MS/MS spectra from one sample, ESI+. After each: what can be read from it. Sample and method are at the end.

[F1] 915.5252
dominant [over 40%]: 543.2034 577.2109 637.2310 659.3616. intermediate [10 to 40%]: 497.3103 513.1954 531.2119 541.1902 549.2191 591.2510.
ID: Unassigned. Observed at 18.1 min.

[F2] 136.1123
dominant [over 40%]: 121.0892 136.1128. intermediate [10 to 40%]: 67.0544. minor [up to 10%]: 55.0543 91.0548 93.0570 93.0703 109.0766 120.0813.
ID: Composition C9H14N+; not identified further. Observed at 18.1 min.
Annotated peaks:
  m/z 55.0543 C4H7+
  m/z 67.0544 C5H7+
  m/z 91.0548 C7H7+
  m/z 93.0703 C7H9+
  m/z 120.0813 C8H10N+
  m/z 121.0892 C8H11N+•
  m/z 136.1128 C9H14N+ precursor

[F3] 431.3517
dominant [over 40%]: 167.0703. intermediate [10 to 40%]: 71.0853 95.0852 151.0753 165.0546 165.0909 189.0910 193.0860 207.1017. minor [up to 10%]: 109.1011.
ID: Composition C28H47O3+; not identified further. Observed at 18.2 min.
Annotated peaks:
  m/z 71.0853 C5H11+
  m/z 95.0852 C7H11+
  m/z 109.1011 C8H13+
  m/z 151.0753 C9H11O2+
  m/z 165.0546 C9H9O3+
  m/z 165.0909 C10H13O2+
  m/z 167.0703 C9H11O3+
  m/z 189.0910 C12H13O2+
  m/z 193.0860 C11H13O3+
  m/z 207.1017 C12H15O3+

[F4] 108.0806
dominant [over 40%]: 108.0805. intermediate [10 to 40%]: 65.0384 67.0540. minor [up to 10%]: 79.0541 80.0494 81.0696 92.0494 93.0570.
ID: Composition C7H10N+; not identified further. Class: Pyridines and derivatives. Observed at 18.2 min.
Annotated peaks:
  m/z 65.0384 C5H5+
  m/z 67.0540 C5H7+
  m/z 79.0541 C6H7+
  m/z 80.0494 C5H6N+
  m/z 81.0696 C6H9+
  m/z 92.0494 C6H6N+
  m/z 93.0570 C6H7N+•
  m/z 108.0805 C7H10N+ precursor

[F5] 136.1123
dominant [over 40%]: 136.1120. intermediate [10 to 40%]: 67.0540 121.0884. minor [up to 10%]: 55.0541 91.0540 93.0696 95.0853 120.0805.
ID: Composition C9H14N+; not identified further. Observed at 18.2 min.
Annotated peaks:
  m/z 55.0541 C4H7+
  m/z 67.0540 C5H7+
  m/z 91.0540 C7H7+
  m/z 93.0696 C7H9+
  m/z 95.0853 C7H11+
  m/z 120.0805 C8H10N+
  m/z 121.0884 C8H11N+•
  m/z 136.1120 C9H14N+ precursor

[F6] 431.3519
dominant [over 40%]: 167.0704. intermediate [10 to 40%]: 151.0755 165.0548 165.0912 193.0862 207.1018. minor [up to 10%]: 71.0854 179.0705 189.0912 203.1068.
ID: Composition C28H47O3+; not identified further. Observed at 18.2 min.
Annotated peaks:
  m/z 71.0854 C5H11+
  m/z 151.0755 C9H11O2+
  m/z 165.0548 C9H9O3+
  m/z 165.0912 C10H13O2+
  m/z 167.0704 C9H11O3+
  m/z 179.0705 C10H11O3+
  m/z 189.0912 C12H13O2+
  m/z 193.0862 C11H13O3+
  m/z 203.1068 C13H15O2+
  m/z 207.1018 C12H15O3+

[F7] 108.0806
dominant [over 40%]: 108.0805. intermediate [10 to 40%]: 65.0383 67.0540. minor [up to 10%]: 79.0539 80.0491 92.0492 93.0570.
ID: Composition C7H10N+; not identified further. Class: Pyridines and derivatives. Observed at 18.3 min.
Annotated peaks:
  m/z 65.0383 C5H5+
  m/z 67.0540 C5H7+
  m/z 79.0539 C6H7+
  m/z 80.0491 C5H6N+
  m/z 92.0492 C6H6N+
  m/z 93.0570 C6H7N+•
  m/z 108.0805 C7H10N+ precursor

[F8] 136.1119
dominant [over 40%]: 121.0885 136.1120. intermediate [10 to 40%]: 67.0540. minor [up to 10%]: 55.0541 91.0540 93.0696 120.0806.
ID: Composition C9H14N+; not identified further. Observed at 18.3 min.
Annotated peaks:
  m/z 55.0541 C4H7+
  m/z 67.0540 C5H7+
  m/z 91.0540 C7H7+
  m/z 93.0696 C7H9+
  m/z 120.0806 C8H10N+
  m/z 121.0885 C8H11N+•
  m/z 136.1120 C9H14N+ precursor

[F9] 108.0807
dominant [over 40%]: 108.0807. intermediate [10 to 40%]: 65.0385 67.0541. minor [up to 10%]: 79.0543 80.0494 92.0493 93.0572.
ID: Composition C7H10N+; not identified further. Observed at 18.3 min.
Annotated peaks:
  m/z 65.0385 C5H5+
  m/z 67.0541 C5H7+
  m/z 79.0543 C6H7+
  m/z 80.0494 C5H6N+
  m/z 92.0493 C6H6N+
  m/z 93.0572 C6H7N+•
  m/z 108.0807 C7H10N+ precursor

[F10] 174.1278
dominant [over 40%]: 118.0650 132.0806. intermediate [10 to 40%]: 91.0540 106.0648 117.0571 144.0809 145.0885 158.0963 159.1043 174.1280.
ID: Neutral formula C12H15N ([M+H]+); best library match 2,2,4-Trimethyl-1,2-dihydroquinoline, SMILES CC1=CC(C)(C)Nc2ccccc21. Stereochemistry is not determined. (Organoheterocyclic compounds / Quinolines and derivatives). Observed at 18.4 min.
Annotated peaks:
  m/z 91.0540 C7H7+
  m/z 106.0648 C7H8N+
  m/z 117.0571 C8H7N+•
  m/z 118.0650 C8H8N+
  m/z 132.0806 C9H10N+
  m/z 144.0809 C10H10N+
  m/z 145.0885 C10H11N+•
  m/z 158.0963 C11H12N+
  m/z 159.1043 C11H13N+•
  m/z 174.1280 C12H16N+ precursor

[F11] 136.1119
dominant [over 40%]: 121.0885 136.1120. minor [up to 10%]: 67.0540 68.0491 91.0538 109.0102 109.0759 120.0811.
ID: Composition C9H14N+; not identified further. Observed at 18.4 min.
Annotated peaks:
  m/z 67.0540 C5H7+
  m/z 68.0491 C4H6N+
  m/z 91.0538 C7H7+
  m/z 120.0811 C8H10N+
  m/z 121.0885 C8H11N+•
  m/z 136.1120 C9H14N+ precursor

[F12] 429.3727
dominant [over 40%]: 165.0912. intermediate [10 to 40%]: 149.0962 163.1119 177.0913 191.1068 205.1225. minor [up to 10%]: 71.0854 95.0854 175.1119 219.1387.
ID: Composition C29H49O2+; not identified further. Observed at 18.4 min.
Structure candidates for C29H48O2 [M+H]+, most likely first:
  Cc1c(C)c2c(c(C)c1O)CCC(C)(C=CCC(C)CCCC(C)CCCC(C)C)O2 0.26
  other 0.74
Annotated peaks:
  m/z 71.0854 C5H11+
  m/z 95.0854 C7H11+
  m/z 149.0962 C10H13O+
  m/z 163.1119 C11H15O+
  m/z 165.0912 C10H13O2+
  m/z 175.1119 C12H15O+
  m/z 177.0913 C11H13O2+
  m/z 191.1068 C12H15O2+
  m/z 205.1225 C13H17O2+

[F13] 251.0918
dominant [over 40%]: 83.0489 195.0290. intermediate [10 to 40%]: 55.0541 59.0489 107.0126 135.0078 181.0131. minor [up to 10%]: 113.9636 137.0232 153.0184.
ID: C13H15O5+; most likely C13H14O5 as [M+H]+. No structure assigned. Observed at 18.8 min.
Structure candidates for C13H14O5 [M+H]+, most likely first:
  Cyclolanceaefolic acid methyl ester, COC(=O)c1cc(O)c2c(c1)C(=O)CC(C)(C)O2 0.14
  lanceaefolic acid methyl ester, COC(=O)c1cc(O)c(O)c(C(=O)C=C(C)C)c1 0.09
  COC(=O)c1cc(O)cc2c1C(=O)CC(C)(C)O2 0.08
  other 0.69
Annotated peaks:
  m/z 55.0541 C4H7+
  m/z 59.0489 C3H7O+
  m/z 83.0489 C5H7O+
  m/z 137.0232 C7H5O3+
  m/z 153.0184 C7H5O4+
  m/z 181.0131 C8H5O5+
  m/z 195.0290 C9H7O5+

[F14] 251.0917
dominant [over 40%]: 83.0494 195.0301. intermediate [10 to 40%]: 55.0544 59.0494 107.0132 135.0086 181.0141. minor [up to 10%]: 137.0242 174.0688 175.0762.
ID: C13H15O5+; most likely C13H14O5 as [M+H]+. No structure assigned. Observed at 18.8 min.
Structure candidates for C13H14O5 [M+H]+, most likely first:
  Cyclolanceaefolic acid methyl ester, COC(=O)c1cc(O)c2c(c1)C(=O)CC(C)(C)O2 0.14
  lanceaefolic acid methyl ester, COC(=O)c1cc(O)c(O)c(C(=O)C=C(C)C)c1 0.09
  COC(=O)c1cc(O)cc2c1C(=O)CC(C)(C)O2 0.08
  other 0.69
Annotated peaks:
  m/z 55.0544 C4H7+
  m/z 59.0494 C3H7O+
  m/z 83.0494 C5H7O+

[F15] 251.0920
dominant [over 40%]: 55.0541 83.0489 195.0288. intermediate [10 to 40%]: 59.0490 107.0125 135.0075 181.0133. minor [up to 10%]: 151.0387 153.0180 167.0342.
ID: C13H15O5+; most likely C13H14O5 as [M+H]+. No structure assigned. Observed at 18.9 min.
Structure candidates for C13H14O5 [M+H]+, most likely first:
  Cyclolanceaefolic acid methyl ester, COC(=O)c1cc(O)c2c(c1)C(=O)CC(C)(C)O2 0.14
  lanceaefolic acid methyl ester, COC(=O)c1cc(O)c(O)c(C(=O)C=C(C)C)c1 0.09
  COC(=O)c1cc(O)cc2c1C(=O)CC(C)(C)O2 0.08
  other 0.69
Annotated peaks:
  m/z 55.0541 C4H7+
  m/z 59.0490 C3H7O+
  m/z 83.0489 C5H7O+
  m/z 151.0387 C8H7O3+
  m/z 153.0180 C7H5O4+
  m/z 167.0342 C8H7O4+
  m/z 181.0133 C8H5O5+
  m/z 195.0288 C9H7O5+

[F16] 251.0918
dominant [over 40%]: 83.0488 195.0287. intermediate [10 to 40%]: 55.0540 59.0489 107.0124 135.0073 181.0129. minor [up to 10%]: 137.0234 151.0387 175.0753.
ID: Composition C13H15O5+; not identified further. Observed at 18.9 min.
Annotated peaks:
  m/z 55.0540 C4H7+
  m/z 59.0489 C3H7O+
  m/z 83.0488 C5H7O+
  m/z 137.0234 C7H5O3+
  m/z 151.0387 C8H7O3+
  m/z 175.0753 C11H11O2+
  m/z 181.0129 C8H5O5+
  m/z 195.0287 C9H7O5+

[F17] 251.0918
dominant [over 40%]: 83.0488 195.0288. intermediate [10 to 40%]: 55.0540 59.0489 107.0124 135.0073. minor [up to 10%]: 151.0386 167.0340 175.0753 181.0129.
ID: C13H15O5+; most likely C13H14O5 as [M+H]+. No structure assigned. Observed at 19.1 min.
Structure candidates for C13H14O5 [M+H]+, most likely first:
  Cyclolanceaefolic acid methyl ester, COC(=O)c1cc(O)c2c(c1)C(=O)CC(C)(C)O2 0.14
  lanceaefolic acid methyl ester, COC(=O)c1cc(O)c(O)c(C(=O)C=C(C)C)c1 0.09
  COC(=O)c1cc(O)cc2c1C(=O)CC(C)(C)O2 0.08
  other 0.69
Annotated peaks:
  m/z 55.0540 C4H7+
  m/z 59.0489 C3H7O+
  m/z 83.0488 C5H7O+
  m/z 151.0386 C8H7O3+
  m/z 167.0340 C8H7O4+
  m/z 175.0753 C11H11O2+
  m/z 181.0129 C8H5O5+
  m/z 195.0288 C9H7O5+

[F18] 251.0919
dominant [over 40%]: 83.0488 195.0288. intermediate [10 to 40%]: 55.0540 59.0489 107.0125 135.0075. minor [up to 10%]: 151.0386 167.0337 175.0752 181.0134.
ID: C13H15O5+; most likely C13H14O5 as [M+H]+. No structure assigned. Observed at 19.2 min.
Structure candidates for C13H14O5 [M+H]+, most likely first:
  Cyclolanceaefolic acid methyl ester, COC(=O)c1cc(O)c2c(c1)C(=O)CC(C)(C)O2 0.14
  lanceaefolic acid methyl ester, COC(=O)c1cc(O)c(O)c(C(=O)C=C(C)C)c1 0.09
  COC(=O)c1cc(O)cc2c1C(=O)CC(C)(C)O2 0.08
  other 0.69
Annotated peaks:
  m/z 55.0540 C4H7+
  m/z 59.0489 C3H7O+
  m/z 83.0488 C5H7O+
  m/z 151.0386 C8H7O3+
  m/z 167.0337 C8H7O4+
  m/z 175.0752 C11H11O2+
  m/z 181.0134 C8H5O5+
  m/z 195.0288 C9H7O5+

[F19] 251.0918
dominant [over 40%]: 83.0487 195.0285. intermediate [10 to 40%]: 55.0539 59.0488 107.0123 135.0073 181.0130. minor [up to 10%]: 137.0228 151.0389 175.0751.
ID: Composition C13H15O5+; not identified further. Observed at 19.3 min.
Annotated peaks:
  m/z 55.0539 C4H7+
  m/z 59.0488 C3H7O+
  m/z 83.0487 C5H7O+
  m/z 137.0228 C7H5O3+
  m/z 151.0389 C8H7O3+
  m/z 175.0751 C11H11O2+
  m/z 181.0130 C8H5O5+
  m/z 195.0285 C9H7O5+

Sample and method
Sample origin: Piper
Mass spectrometer: Orbitrap ID-X
Preparation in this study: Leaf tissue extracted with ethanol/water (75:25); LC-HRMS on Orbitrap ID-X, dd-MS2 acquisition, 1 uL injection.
Run details: material: leaf; extract: ethanol/water 75:25; method: LC-HRMS Orbitrap ID-X, dd-MS2, 1 uL injection
Data set: Piper Plants LC-HRMS Screening
